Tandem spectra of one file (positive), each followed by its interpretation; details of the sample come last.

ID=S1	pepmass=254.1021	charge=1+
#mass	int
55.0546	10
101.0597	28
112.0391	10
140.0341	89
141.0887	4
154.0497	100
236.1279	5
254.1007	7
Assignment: Ion formula C12H16NO5+; adduct and structure open. Likely class: Pyridines and derivatives. Estimated probability 0.99. Eluted at 57 s.
Assigned peaks: 254.1007 precursor; 154.0497 C7H8NO3+; 140.0341 C6H6NO3+; 112.0391 C5H6NO2+; 101.0597 C5H9O2+; 55.0546 C4H7+

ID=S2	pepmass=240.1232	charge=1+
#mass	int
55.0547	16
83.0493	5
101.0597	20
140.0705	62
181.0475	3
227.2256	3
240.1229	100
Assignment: Ion formula C12H18NO4+; adduct and structure open. Estimated probability 0.99. Eluted at 63 s.
Assigned peaks: 240.1229 precursor; 140.0705 C7H10NO2+; 101.0597 C5H9O2+; 83.0493 C5H7O+; 55.0547 C4H7+
Candidates for C12H17NO4 [M+H]+, with the chance of each: CCc1c(O)c(=O)ccn1CCCCC(=O)O (in silico): 17%; other: 83%

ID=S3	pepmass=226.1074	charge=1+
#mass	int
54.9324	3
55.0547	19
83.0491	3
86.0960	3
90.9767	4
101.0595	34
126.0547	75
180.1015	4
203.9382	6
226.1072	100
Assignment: Best ion formula, uncertain: C11H16NO4+. Estimated probability 0.63. Eluted at 80 s.
Assigned peaks: 226.1072 precursor; 180.1015 C10H14NO2+ loss of CH2O2; 126.0547 C6H8NO2+; 101.0595 C5H9O2+; 86.0960 C5H12N+; 55.0547 C4H7+
Candidates for C11H15NO4 [M+H]+, with the chance of each: 5-(3-hydroxy-2-methyl-4-oxo-1-pyridinyl)pentanoic acid, Cc1c(O)c(=O)ccn1CCCCC(=O)O: 35%; other: 65%

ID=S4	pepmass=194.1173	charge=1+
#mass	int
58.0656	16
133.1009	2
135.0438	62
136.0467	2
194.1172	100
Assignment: Ion formula C11H16NO2+; adduct and structure open. Estimated probability 1.00. Eluted at 154 s.
Assigned peaks: 194.1172 precursor; 135.0438 C8H7O2+ loss of C3H9N; 58.0656 C3H8N+
Candidates for C11H16NO2 [M]+, with the chance of each: (4-carboxyphenyl)methyl-trimethylazanium, C[N+](C)(C)Cc1ccc(C(=O)O)cc1: 30%; other: 70%

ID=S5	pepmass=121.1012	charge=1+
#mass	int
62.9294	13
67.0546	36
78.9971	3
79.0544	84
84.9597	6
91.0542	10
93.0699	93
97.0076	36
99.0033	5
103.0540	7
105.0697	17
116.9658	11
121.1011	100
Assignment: Ion formula C9H13+; adduct and structure open. Estimated probability 1.00. Eluted at 169 s.
Assigned peaks: 121.1011 precursor; 105.0697 C8H9+ loss of CH4; 93.0699 C7H9+ loss of C2H4; 91.0542 C7H7+ loss of C2H6; 79.0544 C6H7+ loss of C3H6; 67.0546 C5H7+ loss of C4H6

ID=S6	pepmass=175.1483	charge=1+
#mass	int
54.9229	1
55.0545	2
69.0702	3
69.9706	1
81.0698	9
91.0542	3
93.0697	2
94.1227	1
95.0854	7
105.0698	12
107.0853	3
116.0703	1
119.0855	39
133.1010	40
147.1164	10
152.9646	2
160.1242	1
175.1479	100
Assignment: Ion formula C13H19+; adduct and structure open. Estimated probability 1.00. Eluted at 169 s.
Assigned peaks: 175.1479 precursor; 147.1164 C11H15+ loss of C2H4; 133.1010 C10H13+ loss of C3H6; 119.0855 C9H11+ loss of C4H8; 107.0853 C8H11+ loss of C5H8; 105.0698 C8H9+ loss of C5H10; 95.0854 C7H11+ loss of C6H8; 93.0697 C7H9+ loss of C6H10; 91.0542 C7H7+ loss of C6H12; 81.0698 C6H9+ loss of C7H10; 69.0702 C5H9+; 55.0545 C4H7+
Candidates for C13H20O [M+H-H2O]+, with the chance of each: 2,5,5-trimethyl-1,3,6,7-tetrahydronaphthalen-2-ol, CC1(O)CC=C2C(=CCCC2(C)C)C1: 12%; CC1=CC2=CC(O)CC(C)(C)C2CC1 (in silico): 3%; other: 85%

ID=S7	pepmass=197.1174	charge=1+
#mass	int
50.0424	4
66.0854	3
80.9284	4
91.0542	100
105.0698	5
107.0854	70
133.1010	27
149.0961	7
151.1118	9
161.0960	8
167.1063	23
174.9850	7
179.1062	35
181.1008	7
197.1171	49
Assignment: Ion formula C11H17O3+; adduct and structure open. Estimated probability 1.00. Eluted at 173 s.
Assigned peaks: 197.1171 precursor; 179.1062 C11H15O2+ loss of H2O; 167.1063 C10H15O2+ loss of CH2O; 161.0960 C11H13O+ loss of 2 H2O; 151.1118 C10H15O+ loss of CH2O2; 149.0961 C10H13O+ loss of CH4O2; 133.1010 C10H13+ loss of CH2O2 + H2O; 107.0854 C8H11+ loss of C3H6O3; 105.0698 C8H9+ loss of C3H8O3; 91.0542 C7H7+

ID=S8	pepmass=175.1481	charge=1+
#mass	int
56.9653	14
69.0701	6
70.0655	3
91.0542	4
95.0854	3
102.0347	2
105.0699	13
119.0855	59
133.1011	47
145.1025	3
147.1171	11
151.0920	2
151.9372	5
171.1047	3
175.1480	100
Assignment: Ion formula C13H19+; adduct and structure open. Estimated probability 1.00. Eluted at 179 s.
Assigned peaks: 175.1480 precursor; 147.1171 C11H15+ loss of C2H4; 133.1011 C10H13+ loss of C3H6; 119.0855 C9H11+ loss of C4H8; 105.0699 C8H9+ loss of C5H10; 95.0854 C7H11+ loss of C6H8; 91.0542 C7H7+ loss of C6H12; 69.0701 C5H9+
Candidates for C13H20O [M+H-H2O]+, with the chance of each: 2,5,5-trimethyl-1,3,6,7-tetrahydronaphthalen-2-ol, CC1(O)CC=C2C(=CCCC2(C)C)C1: 12%; CC1=CC2=CC(O)CC(C)(C)C2CC1 (in silico): 3%; other: 85%

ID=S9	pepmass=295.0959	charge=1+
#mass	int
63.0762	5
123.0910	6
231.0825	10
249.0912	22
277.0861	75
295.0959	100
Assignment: Ion formula C18H15O4+; adduct and structure open. Estimated probability 0.99. Eluted at 217 s.
Assigned peaks: 295.0959 precursor; 277.0861 C18H13O3+ loss of H2O; 249.0912 C17H13O2+ loss of CH2O2

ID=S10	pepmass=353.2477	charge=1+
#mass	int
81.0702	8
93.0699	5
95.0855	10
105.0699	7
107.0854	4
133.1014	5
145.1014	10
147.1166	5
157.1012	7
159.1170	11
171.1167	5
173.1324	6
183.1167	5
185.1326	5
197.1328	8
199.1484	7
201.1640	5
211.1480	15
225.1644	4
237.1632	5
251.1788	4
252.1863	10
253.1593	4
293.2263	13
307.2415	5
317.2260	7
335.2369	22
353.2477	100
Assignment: Ion formula C24H33O2+; adduct and structure open. Likely class: Steroids and steroid derivatives. Estimated probability 0.99. Eluted at 225 s.
Assigned peaks: 353.2477 precursor; 335.2369 C24H31O+ loss of H2O; 317.2260 C24H29+ loss of 2 H2O; 307.2415 C23H31+ loss of CH2O2; 293.2263 C22H29+ loss of C2H4O2; 253.1593 C18H21O+; 252.1863 C19H24+•; 251.1788 C19H23+; 237.1632 C18H21+; 225.1644 C17H21+; 211.1480 C16H19+; 201.1640 C15H21+; 199.1484 C15H19+; 197.1328 C15H17+; 185.1326 C14H17+; 183.1167 C14H15+; 173.1324 C13H17+; 171.1167 C13H15+; 159.1170 C12H15+; 157.1012 C12H13+; 147.1166 C11H15+; 145.1014 C11H13+; 133.1014 C10H13+; 107.0854 C8H11+; 105.0699 C8H9+; 95.0855 C7H11+; 93.0699 C7H9+; 81.0702 C6H9+

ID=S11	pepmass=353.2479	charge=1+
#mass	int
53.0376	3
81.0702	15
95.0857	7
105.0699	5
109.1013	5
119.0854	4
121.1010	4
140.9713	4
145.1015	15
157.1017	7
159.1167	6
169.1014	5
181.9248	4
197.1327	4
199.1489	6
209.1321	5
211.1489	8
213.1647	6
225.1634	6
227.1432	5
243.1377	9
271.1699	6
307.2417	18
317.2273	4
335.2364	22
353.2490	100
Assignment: Ion formula C24H33O2+; adduct and structure open. Likely class: Steroids and steroid derivatives. Estimated probability 1.00. Eluted at 250 s.
Assigned peaks: 353.2490 precursor; 335.2364 C24H31O+ loss of H2O; 317.2273 C24H29+ loss of 2 H2O; 307.2417 C23H31+ loss of CH2O2; 271.1699 C18H23O2+ loss of C6H10; 243.1377 C16H19O2+; 227.1432 C16H19O+; 225.1634 C17H21+; 211.1489 C16H19+; 209.1321 C16H17+; 199.1489 C15H19+; 197.1327 C15H17+; 169.1014 C13H13+; 159.1167 C12H15+; 157.1017 C12H13+; 145.1015 C11H13+; 121.1010 C9H13+; 119.0854 C9H11+; 109.1013 C8H13+; 105.0699 C8H9+; 95.0857 C7H11+; 81.0702 C6H9+; 53.0376 C4H5+

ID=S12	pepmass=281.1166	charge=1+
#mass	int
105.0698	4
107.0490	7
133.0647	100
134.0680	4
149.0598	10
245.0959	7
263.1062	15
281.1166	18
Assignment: Ion formula C18H17O3+; adduct and structure open. Likely class: Furanoid lignans. Estimated probability 0.98. Eluted at 254 s.
Assigned peaks: 281.1166 precursor; 263.1062 C18H15O2+ loss of H2O; 245.0959 C18H13O+ loss of 2 H2O; 149.0598 C9H9O2+; 133.0647 C9H9O+; 107.0490 C7H7O+; 105.0698 C8H9+
Candidates for C18H18O4 [M+H-H2O]+, with the chance of each: Enterolactone, O=C1OCC(Cc2cccc(O)c2)C1Cc1cccc(O)c1: 30%; other: 70%

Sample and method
Species: Rattus
MS platform: Q Exactive
Preparation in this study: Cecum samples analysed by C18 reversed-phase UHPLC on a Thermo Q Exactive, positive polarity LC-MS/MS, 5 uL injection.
Material: cecum
Method: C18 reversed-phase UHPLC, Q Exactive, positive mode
Project: SEED - Rat Cecum
Tags: SEED, CMI, rat, cecum
